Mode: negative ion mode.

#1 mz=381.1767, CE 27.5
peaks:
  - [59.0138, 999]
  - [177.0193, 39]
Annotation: Composition C16H29O10-; not identified further.
Fragment ions: 59.0138 = C2H3O2-

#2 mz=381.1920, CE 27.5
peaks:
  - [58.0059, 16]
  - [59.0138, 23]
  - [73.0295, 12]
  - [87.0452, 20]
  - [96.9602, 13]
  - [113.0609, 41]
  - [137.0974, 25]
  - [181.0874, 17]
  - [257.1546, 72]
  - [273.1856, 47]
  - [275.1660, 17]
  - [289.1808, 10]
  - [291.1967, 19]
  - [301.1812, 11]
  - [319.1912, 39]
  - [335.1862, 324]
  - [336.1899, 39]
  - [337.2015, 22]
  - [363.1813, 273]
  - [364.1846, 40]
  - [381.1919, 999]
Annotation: Composition C20H29O7-; not identified further.
Fragment ions: 59.0138 = C2H3O2- | 87.0452 = C4H7O2- | 113.0609 = C6H9O2- | 137.0974 = C9H13O- | 181.0874 = C10H13O3- | 257.1546 = C17H21O2- | 273.1856 = C18H25O2- | 275.1660 = C17H23O3- | 291.1967 = C18H27O3- (C2H2O4 lost) | 319.1912 = C19H27O4- (CH2O3 lost) | 335.1862 = C19H27O5- (CH2O2 lost) | 337.2015 = C19H29O5- (CO2 lost) | 363.1813 = C20H27O6- (H2O lost) | 381.1919 = C20H29O7- precursor

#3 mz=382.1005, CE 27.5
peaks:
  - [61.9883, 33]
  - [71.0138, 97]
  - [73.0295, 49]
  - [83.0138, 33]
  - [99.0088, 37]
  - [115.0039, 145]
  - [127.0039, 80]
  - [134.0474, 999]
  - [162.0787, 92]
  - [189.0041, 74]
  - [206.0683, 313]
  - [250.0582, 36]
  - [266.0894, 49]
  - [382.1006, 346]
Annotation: Level 2: S-N6-succinyladenosine | C14H17N5O8 | [M-H]- | O=C(O)CC(Nc1ncnc2c1ncn2C1OC(CO)C(O)C1O)C(=O)O.
Fragment ions: 71.0138 = C3H3O2- | 115.0039 = C4H3O4- (piece *C(CC(=O)O)C(=O)O) | 134.0474 = C5H4N5- deprotonated adenine | 162.0787 = C7H8N5- | 206.0683 = C8H8N5O2- | 250.0582 = C9H8N5O4- (piece *n1cnc2c(NC(CC(=O)O)C(=O)O)ncnc21) | 382.1006 = C14H16N5O8- precursor

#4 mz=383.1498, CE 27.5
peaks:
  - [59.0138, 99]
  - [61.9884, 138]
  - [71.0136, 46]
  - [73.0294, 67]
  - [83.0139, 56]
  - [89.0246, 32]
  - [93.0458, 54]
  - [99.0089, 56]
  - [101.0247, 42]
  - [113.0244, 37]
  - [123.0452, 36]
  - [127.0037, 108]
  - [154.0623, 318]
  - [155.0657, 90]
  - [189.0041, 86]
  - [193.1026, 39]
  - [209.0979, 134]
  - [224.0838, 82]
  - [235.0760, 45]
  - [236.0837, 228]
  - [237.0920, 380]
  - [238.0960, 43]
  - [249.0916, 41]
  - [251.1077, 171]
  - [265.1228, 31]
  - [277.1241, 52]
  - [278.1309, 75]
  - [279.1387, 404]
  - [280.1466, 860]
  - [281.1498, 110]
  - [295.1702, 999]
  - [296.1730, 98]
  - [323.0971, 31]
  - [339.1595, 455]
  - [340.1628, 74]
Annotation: Composition C22H23O6-; not identified further.
Fragment ions: 59.0138 = C2H3O2- | 71.0136 = C3H3O2- | 73.0294 = C3H5O2- | 83.0139 = C4H3O2- | 99.0089 = C4H3O3- | 101.0247 = C4H5O3- | 127.0037 = C5H3O4- | 209.0979 = C15H13O- | 235.0760 = C16H11O2- | 236.0837 = C16H12O2-• | 237.0920 = C16H13O2- | 249.0916 = C17H13O2- | 251.1077 = C17H15O2- | 277.1241 = C19H17O2- | 279.1387 = C19H19O2- | 280.1466 = C19H20O2-• | 295.1702 = C20H23O2- (C2O4 lost) | 339.1595 = C21H23O4- (CO2 lost)

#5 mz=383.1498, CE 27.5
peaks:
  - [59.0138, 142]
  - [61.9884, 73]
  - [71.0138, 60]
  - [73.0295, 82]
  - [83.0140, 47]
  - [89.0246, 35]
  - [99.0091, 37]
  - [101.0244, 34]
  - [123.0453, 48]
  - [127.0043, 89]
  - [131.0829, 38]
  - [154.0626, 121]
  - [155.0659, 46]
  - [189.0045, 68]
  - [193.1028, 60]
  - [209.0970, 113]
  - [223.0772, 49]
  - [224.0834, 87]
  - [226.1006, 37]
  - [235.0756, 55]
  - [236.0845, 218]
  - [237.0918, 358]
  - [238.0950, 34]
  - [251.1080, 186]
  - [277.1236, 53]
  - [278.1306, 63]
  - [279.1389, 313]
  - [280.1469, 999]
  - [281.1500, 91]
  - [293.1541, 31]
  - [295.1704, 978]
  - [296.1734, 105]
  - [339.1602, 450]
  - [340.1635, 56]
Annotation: Likely formula C22H24O6 ([M-H]-, ion C22H23O6-).
Fragment ions: 59.0138 = C2H3O2- | 71.0138 = C3H3O2- | 73.0295 = C3H5O2- | 83.0140 = C4H3O2- | 123.0453 = C7H7O2- | 127.0043 = C5H3O4- | 193.1028 = C15H13- | 209.0970 = C15H13O- | 223.0772 = C15H11O2- | 236.0845 = C16H12O2-• | 237.0918 = C16H13O2- | 251.1080 = C17H15O2- | 277.1236 = C19H17O2- | 279.1389 = C19H19O2- | 280.1469 = C19H20O2-• | 295.1704 = C20H23O2- (C2O4 lost) | 339.1602 = C21H23O4- (CO2 lost)

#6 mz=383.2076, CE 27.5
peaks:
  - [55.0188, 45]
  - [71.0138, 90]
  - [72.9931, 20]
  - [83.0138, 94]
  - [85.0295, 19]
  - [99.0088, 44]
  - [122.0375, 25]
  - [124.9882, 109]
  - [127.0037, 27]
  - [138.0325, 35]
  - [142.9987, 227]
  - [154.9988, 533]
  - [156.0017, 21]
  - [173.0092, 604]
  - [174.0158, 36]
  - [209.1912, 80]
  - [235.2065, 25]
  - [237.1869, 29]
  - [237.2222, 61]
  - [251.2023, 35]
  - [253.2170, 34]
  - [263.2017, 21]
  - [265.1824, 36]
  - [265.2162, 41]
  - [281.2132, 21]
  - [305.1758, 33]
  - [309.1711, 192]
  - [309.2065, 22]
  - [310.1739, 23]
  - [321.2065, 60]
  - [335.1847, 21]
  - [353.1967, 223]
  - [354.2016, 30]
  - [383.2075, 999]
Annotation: Best ion formula, uncertain: C20H31O7-.
Fragment ions: 55.0188 = C3H3O- | 71.0138 = C3H3O2- | 83.0138 = C4H3O2- | 99.0088 = C4H3O3- | 127.0037 = C5H3O4- | 142.9987 = C5H3O5- | 173.0092 = C6H5O6- | 209.1912 = C14H25O- | 235.2065 = C16H27O- | 237.1869 = C15H25O2- | 237.2222 = C16H29O- | 251.2023 = C16H27O2- | 253.2170 = C16H29O2- | 265.1824 = C16H25O3- | 305.1758 = C18H25O4- (C2H6O3 lost) | 309.1711 = C17H25O5- (C3H6O2 lost) | 321.2065 = C19H29O4- (CH2O3 lost) | 353.1967 = C19H29O6- (CH2O lost) | 383.2075 = C20H31O7- precursor

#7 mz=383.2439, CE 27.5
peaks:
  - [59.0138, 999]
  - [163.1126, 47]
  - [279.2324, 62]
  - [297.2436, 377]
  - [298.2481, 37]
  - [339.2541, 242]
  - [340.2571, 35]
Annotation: Likely formula C21H36O6 ([M-H]-, ion C21H35O6-).
Fragment ions: 59.0138 = C2H3O2- | 163.1126 = C11H15O- | 279.2324 = C18H31O2- | 297.2436 = C18H33O3- (C3H2O3 lost) | 339.2541 = C20H35O4- (CO2 lost)

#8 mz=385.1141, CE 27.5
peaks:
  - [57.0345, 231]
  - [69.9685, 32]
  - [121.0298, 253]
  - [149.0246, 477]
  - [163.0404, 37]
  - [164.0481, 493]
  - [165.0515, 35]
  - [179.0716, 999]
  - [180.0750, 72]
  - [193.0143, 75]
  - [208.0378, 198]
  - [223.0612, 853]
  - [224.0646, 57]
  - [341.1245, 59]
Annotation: Likely formula C17H22O10 ([M-H]-, ion C17H21O10-).
Fragment ions: 57.0345 = C3H5O- | 121.0298 = C7H5O2- | 149.0246 = C8H5O3- | 164.0481 = C9H8O3-• | 179.0716 = C10H11O3- | 193.0143 = C9H5O5- | 208.0378 = C10H8O5-• | 223.0612 = C11H11O5- | 341.1245 = C16H21O8- (CO2 lost)
Chance of each structure for C17H22O10 [M-H]-: Sinapic acid O-glucoside, COc1cc(C=CC(=O)O)cc(OC)c1OC1OC(CO)C(O)C(O)C1O (49%) | Sinapoylhexoside, COc1cc(C=CC(=O)OC2OC(CO)C(O)C(O)C2O)cc(OC)c1O (16%) | none of these (35%)

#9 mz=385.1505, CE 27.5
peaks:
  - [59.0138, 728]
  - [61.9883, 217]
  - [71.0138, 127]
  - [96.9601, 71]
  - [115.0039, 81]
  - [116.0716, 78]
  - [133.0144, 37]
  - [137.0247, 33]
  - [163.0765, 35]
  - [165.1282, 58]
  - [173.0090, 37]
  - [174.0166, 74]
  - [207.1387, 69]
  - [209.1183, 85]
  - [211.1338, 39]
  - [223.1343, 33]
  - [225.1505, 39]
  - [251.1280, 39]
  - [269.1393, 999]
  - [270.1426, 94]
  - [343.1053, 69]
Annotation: Composition C18H25O9-; not identified further.
Fragment ions: 59.0138 = C2H3O2- | 71.0138 = C3H3O2- | 115.0039 = C4H3O4- | 165.1282 = C11H17O- | 207.1387 = C13H19O2- | 209.1183 = C12H17O3- | 269.1393 = C14H21O5- | 343.1053 = C15H19O9- (C3H6 lost)

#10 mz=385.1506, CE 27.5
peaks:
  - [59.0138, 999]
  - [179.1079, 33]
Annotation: Composition C18H25O9-; not identified further.
Fragment ions: 59.0138 = C2H3O2-

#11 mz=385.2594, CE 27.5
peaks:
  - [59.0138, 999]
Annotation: Composition C21H37O6-; not identified further.
Fragment ions: 59.0138 = C2H3O2-

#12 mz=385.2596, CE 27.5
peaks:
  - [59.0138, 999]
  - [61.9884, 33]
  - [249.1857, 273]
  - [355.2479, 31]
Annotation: Composition C21H37O6-; not identified further.
Fragment ions: 59.0138 = C2H3O2- | 249.1857 = C16H25O2-

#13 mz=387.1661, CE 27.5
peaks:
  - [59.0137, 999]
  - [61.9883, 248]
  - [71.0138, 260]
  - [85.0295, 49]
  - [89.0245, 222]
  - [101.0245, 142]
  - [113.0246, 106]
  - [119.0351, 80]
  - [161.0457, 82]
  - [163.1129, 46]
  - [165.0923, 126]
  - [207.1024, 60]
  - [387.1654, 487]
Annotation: Composition C18H27O9-; not identified further.
Fragment ions: 59.0137 = C2H3O2- | 71.0138 = C3H3O2- | 85.0295 = C4H5O2- | 89.0245 = C3H5O3- | 101.0245 = C4H5O3- | 113.0246 = C5H5O3- | 119.0351 = C4H7O4- | 161.0457 = C6H9O5- | 163.1129 = C11H15O- | 165.0923 = C10H13O2- | 207.1024 = C12H15O3- | 387.1654 = C18H27O9- precursor

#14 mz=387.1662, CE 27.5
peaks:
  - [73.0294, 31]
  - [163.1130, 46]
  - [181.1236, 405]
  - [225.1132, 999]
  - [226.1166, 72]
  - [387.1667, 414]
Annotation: Likely formula C18H28O9 ([M-H]-, ion C18H27O9-).
Fragment ions: 163.1130 = C11H15O- | 181.1236 = C11H17O2- | 225.1132 = C12H17O4- | 387.1667 = C18H27O9- precursor

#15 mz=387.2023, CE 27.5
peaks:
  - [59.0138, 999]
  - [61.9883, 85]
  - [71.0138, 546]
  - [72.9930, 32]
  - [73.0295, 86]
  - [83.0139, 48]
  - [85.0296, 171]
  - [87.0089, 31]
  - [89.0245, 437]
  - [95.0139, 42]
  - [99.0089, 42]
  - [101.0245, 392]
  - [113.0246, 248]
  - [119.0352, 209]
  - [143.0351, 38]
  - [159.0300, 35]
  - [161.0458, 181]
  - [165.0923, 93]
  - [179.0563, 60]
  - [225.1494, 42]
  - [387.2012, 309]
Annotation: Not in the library, but it fragments like 2-(6-hydroxy-2,6-dimethylocta-2,7-dienoxy)-6-(hydroxymethyl)oxane-3,4,5-triol (C=CC(C)(O)CCC=C(C)COC1OC(CO)C(O)C(O)C1O) offset by +56.0262 = +C3H4O. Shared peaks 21, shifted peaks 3. Ion C19H31O8-, neutral C19H32O8.
Fragment ions: 59.0138 = C2H3O2- | 71.0138 = C3H3O2- | 72.9930 = C2HO3- | 73.0295 = C3H5O2- | 83.0139 = C4H3O2- | 85.0296 = C4H5O2- | 87.0089 = C3H3O3- | 89.0245 = C3H5O3- | 95.0139 = C5H3O2- | 99.0089 = C4H3O3- | 101.0245 = C4H5O3- | 113.0246 = C5H5O3- | 119.0352 = C4H7O4- | 143.0351 = C6H7O4- | 159.0300 = C6H7O5- | 161.0458 = C6H9O5- | 225.1494 = C13H21O3- | 387.2012 = C19H31O8- precursor

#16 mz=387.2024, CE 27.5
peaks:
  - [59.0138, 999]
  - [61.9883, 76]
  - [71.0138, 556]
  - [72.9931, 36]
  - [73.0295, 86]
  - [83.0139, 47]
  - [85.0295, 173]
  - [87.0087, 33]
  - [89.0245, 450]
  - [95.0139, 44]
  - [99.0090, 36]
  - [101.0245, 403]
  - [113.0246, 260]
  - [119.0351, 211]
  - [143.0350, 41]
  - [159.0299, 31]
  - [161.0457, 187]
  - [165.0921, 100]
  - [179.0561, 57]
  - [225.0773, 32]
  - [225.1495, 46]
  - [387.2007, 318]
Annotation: Level 3: related to the [M-H]- ion of 2-(6-hydroxy-2,6-dimethylocta-2,7-dienoxy)-6-(hydroxymethyl)oxane-3,4,5-triol, C=CC(C)(O)CCC=C(C)COC1OC(CO)C(O)C(O)C1O, with +C3H4O (+56.0262 Da). (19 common, 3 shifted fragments) So [M-H]- of C19H32O8.
Fragment ions: 59.0138 = C2H3O2- | 71.0138 = C3H3O2- | 72.9931 = C2HO3- | 73.0295 = C3H5O2- | 83.0139 = C4H3O2- | 85.0295 = C4H5O2- | 87.0087 = C3H3O3- | 89.0245 = C3H5O3- | 95.0139 = C5H3O2- | 99.0090 = C4H3O3- | 101.0245 = C4H5O3- | 113.0246 = C5H5O3- | 119.0351 = C4H7O4- | 143.0350 = C6H7O4- | 159.0299 = C6H7O5- | 161.0457 = C6H9O5- | 225.1495 = C13H21O3- | 387.2007 = C19H31O8- precursor

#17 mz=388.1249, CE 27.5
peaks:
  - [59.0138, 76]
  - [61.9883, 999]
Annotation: Best ion formula, uncertain: C16H22NO10-.
Fragment ions: 59.0138 = C2H3O2-

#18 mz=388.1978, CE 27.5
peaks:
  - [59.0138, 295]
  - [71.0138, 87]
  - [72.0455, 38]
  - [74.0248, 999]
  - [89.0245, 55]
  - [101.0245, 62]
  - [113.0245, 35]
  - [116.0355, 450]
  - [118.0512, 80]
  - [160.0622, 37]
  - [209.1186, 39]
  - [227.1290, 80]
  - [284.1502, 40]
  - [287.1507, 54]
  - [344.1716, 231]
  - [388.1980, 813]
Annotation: Likely formula C18H31NO8 ([M-H]-, ion C18H30NO8-).
Fragment ions: 59.0138 = C2H3O2- | 71.0138 = C3H3O2- | 74.0248 = C2H4NO2- | 89.0245 = C3H5O3- | 101.0245 = C4H5O3- | 116.0355 = C4H6NO3- | 118.0512 = C4H8NO3- | 227.1290 = C12H19O4- | 284.1502 = C14H22NO5- | 287.1507 = C14H23O6- | 344.1716 = C16H26NO7- (C2H4O lost) | 388.1980 = C18H30NO8- precursor

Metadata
Source given for the study: Coriandrum sativum
MS platform: Q Exactive
Data set: Reference metabolome of Coriandrum sativum, several tissues, redundant spectra removed
